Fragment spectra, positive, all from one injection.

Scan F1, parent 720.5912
125.0005|8 (C2H6O4P+)
134.1021|9
146.9734|10
151.0352|9
169.1947|8 (C12H25+)
184.0732|100
185.0783|15
191.0603|10
200.9762|15
244.0797|11
247.8282|11
362.2393|10
364.2901|9
365.0248|10
365.1396|29
417.2048|11
559.5126|9 (C37H67O3+)
577.5599|23 (C38H73O3+)
578.5577|10
587.1927|9
681.4708|9
717.4460|15
717.5990|15
718.3763|9
718.4670|10
718.5716|15
718.8082|12
720.5911|17 (C40H83NO7P+ precursor)
Best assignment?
[M+H]+ of PC O-32:0, C40H82NO7P (rule-based lipid annotation). Observed at 12.9 min.

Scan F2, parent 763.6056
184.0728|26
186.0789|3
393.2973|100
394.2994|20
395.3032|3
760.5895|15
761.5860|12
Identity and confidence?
The ion is C44H84NaO8+. Likely class: Fatty Acyls. (p = 0.99). Observed at 13.3 min.

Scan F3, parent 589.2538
234.8197|8
239.1425|8
258.9758|14
272.0895|9
273.0357|9
279.1234|8
284.0627|9
298.9924|9
301.9868|11
306.1225|100
307.1190|16
322.0859|9
333.1116|8
333.3114|11
337.1118|9 (C17H18N2NaO4+)
345.2393|9
348.0665|8
359.0682|8
393.9055|9
405.4514|10
430.0252|8
437.9771|8
492.0896|12
500.0683|9
502.1444|11 (C27H21N5NaO4+ loss of C5H13N)
525.1142|10
549.2692|8
567.8710|8
Annotation?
[2M+Na]+ of C16H17N3O2: cyclo(L-Trp-L-Pro), O=C1NC(Cc2c[nH]c3ccccc23)C(=O)N2CCCC12, or an isomer much like it. Likely class: Carboxylic acids and derivatives. Another ion of the same compound would help confirm this. (p = 0.91). Observed at 4.0 min.

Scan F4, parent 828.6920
135.0092|14
136.1086|16
150.1303|22
184.0709|50 (C5H15NO4P+)
185.0764|15
217.1076|13
240.2456|15
252.2673|35 (C17H34N+)
253.2713|18
264.2680|100 (C18H34N+)
265.2710|23
270.9711|13
282.2751|42 (C18H36NO+)
283.1141|14
349.3412|17
495.5612|15
630.6193|19 (C42H80NO2+)
632.6302|22
648.6271|36 (C42H82NO3+)
649.5249|14
649.6187|35 (C42H81O4+)
666.6502|18 (C46H84NO+)
762.5267|21
810.6777|82 (C48H93NO6P+ loss of H2O)
811.6847|64
812.6854|19
825.7904|16
826.6027|20
What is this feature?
[M+H]+ of PC O-40:2, C48H94NO7P (rule-based lipid annotation). Sum composition; the individual chains are not resolved. Observed at 13.6 min.

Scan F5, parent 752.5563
111.1145|9
120.9680|16 (C2H2O4P+)
146.9822|12
150.1281|10 (C10H16N+)
164.0071|36 (C2H8NNaO4P+)
167.9797|12
184.0762|13 (C12H10NO+)
185.0863|5
185.9881|8
239.2408|5
441.2329|5 (C21H39NaO6P+)
445.2685|7
447.9591|5
551.5009|7
570.5258|14
589.5485|17
590.5510|5
611.5417|5 (C39H72NaO3+)
619.4318|5
685.4335|21
709.5206|6 (C39H75NaO7P+ loss of C2H5N)
710.5179|6
731.5805|5
748.5172|15
749.5200|27
750.5362|19
750.8593|6
752.5523|100 (C41H80NNaO7P+ precursor)
What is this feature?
The ion is C41H80NNaO7P+. Likely class: Glycerophospholipids. Another ion of the same compound would help confirm this. (p = 0.92). Observed at 13.4 min.

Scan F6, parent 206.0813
103.0591|5
105.0732|5
107.0508|6
112.9702|6
115.0538|35 (C9H7+ loss of C2H5NO3)
117.0570|29
118.0661|63 (C8H8N+ loss of C3H4O3)
119.0662|6
128.9892|6
130.0649|100 (C9H8N+ loss of C2H4O3)
131.0687|19
132.0806|27 (C9H10N+ loss of C2H2O3)
142.0655|22
143.0698|20
144.0792|16 (C10H10N+ loss of CH2O3)
146.0585|37 (C9H8NO+ loss of C2H4O2)
147.0629|6
160.0757|15 (C10H10NO+ loss of CH2O2)
161.0096|6
161.0824|8
164.0721|6
169.0781|6
170.0596|42 (C11H8NO+ loss of 2 H2O)
171.0616|8
171.0922|6
188.0697|77 (C11H10NO2+ loss of H2O)
189.0722|16
206.0816|61 (C11H12NO3+ precursor)
What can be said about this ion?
Formula C11H11NO3, ion [M+H]+. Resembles Indolelactic acid (O=C(O)C(O)Cc1c[nH]c2ccccc12) but not peak for peak; possibly an isomer. Compound class: Indoles and derivatives. Observed at 3.7 min.

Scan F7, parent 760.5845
125.0004|3
146.9820|5 (C4H4O4P+)
184.0735|100
185.0764|4
552.5089|2
691.4351|2
698.4801|2
756.5484|5
757.5460|10
758.5624|6
760.5844|38 (C42H83NO8P+ precursor)
What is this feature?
The ion is C42H83NO8P+. Likely class: Glycerophospholipids. (p = 0.99). Observed at 13.2 min.

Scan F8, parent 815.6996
125.0038|4
135.0001|4
184.0728|100 (C5H15NO4P+)
186.0838|5
243.9368|5
282.2817|6 (C18H36NO+)
377.0695|4
397.2305|4
450.8867|4
461.2379|5
527.8771|4
553.4986|5
570.5207|4
626.5663|4
631.9180|4
638.6044|6
645.0226|4
656.6265|5
657.9044|5
673.1062|4
744.7894|6
744.9632|6
760.8265|4
784.3702|4
812.5363|5
812.6315|7
813.6788|12
815.6952|8 (C47H96N2O6P+ precursor)
Identity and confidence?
Lipid: SM 42:1;O2 (C47H95N2O6P, [M+H]+). Observed at 11.3 min.

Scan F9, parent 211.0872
91.0539|3 (C7H7+)
107.0860|4
138.1235|5
138.9621|4
140.0527|3
142.0643|4 (C10H8N+ loss of C3H3NO)
143.9969|4
146.9301|4
146.9976|3
148.0951|3
149.1311|4
153.1251|4
155.0309|5
166.0676|4
167.0602|9 (C11H7N2+ loss of C2H4O)
168.0638|7
169.0110|5
169.0776|33 (C11H9N2+ loss of C2H2O)
170.0801|8
171.0273|4
171.0560|5 (C10H7N2O+ loss of C3H4)
185.0726|4 (C11H9N2O+ loss of C2H2)
192.0674|9
193.0753|34 (C13H9N2+ loss of H2O)
193.9928|5
194.0771|6
195.1390|4
211.0874|100 (C13H11N2O+ precursor)
What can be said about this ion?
Likely formula C13H10N2O ([M+H]+, ion C13H11N2O+). (p = 0.91). Observed at 6.2 min.
Possible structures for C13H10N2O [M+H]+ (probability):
1-acetyl beta carboline, CC(=O)c1nccc2c1[nH]c1ccccc12: 31%
something else: 69%

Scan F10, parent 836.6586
136.1122|13 (C9H14N+)
150.1278|19 (C10H16N+)
168.1762|9 (C11H22N+)
173.0796|15 (C8H13O4+)
184.0730|80 (C5H15NO4P+)
185.0800|22 (C9H13O4+)
217.1068|10
226.9548|7
232.1406|9
295.9272|8
417.2778|8
419.2945|7
441.2934|29
442.2984|9
472.1078|8
489.2373|7
653.6018|13
654.6180|10 (C44H80NO2+)
656.6157|7
745.6364|8
774.5300|8
775.5286|8
832.5848|12
833.5716|9
833.6421|14
833.7992|9
834.5831|15
836.6569|100 (C49H91NO7P+ precursor)
Identity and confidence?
Level 4: C49H91NO7P+. Observed at 13.6 min.

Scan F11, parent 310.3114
93.0646|7
95.0856|7 (C7H11+)
100.1126|6 (C6H14N+)
107.0860|6 (C8H11+)
109.1013|6 (C8H13+)
111.0767|7
123.1156|6 (C9H15+)
128.1073|11 (C7H14NO+)
139.1146|7
149.1313|8 (C11H17+)
167.1739|6
177.1657|10
179.1765|7
184.1667|7
198.1861|9 (C12H24NO+)
205.1942|6
223.2046|7 (C15H27O+ loss of C5H13N)
226.2147|11 (C14H28NO+ loss of C6H12)
233.2216|6
237.1127|8
240.2339|10 (C15H30NO+ loss of C5H10)
275.2716|31 (C20H35+ loss of H2O + NH3)
277.2747|6
292.3062|6
293.2812|72 (C20H37O+ loss of NH3)
294.2832|9
308.2844|10
310.3110|100 (C20H40NO+ precursor)
Best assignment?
The ion is C20H40NO+. (p = 0.90). Observed at 12.6 min.
Possible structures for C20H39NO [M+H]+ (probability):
N-pentylpentadec-9-enamide, CCCCCC=CCCCCCCCC(=O)NCCCCC: 10%
something else: 90%

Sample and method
Source: Lactobacillus fermentum
Acquired on: maXis
Material: biofilm extract
Dataset: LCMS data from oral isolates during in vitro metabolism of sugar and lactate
Keywords: oral bacteria
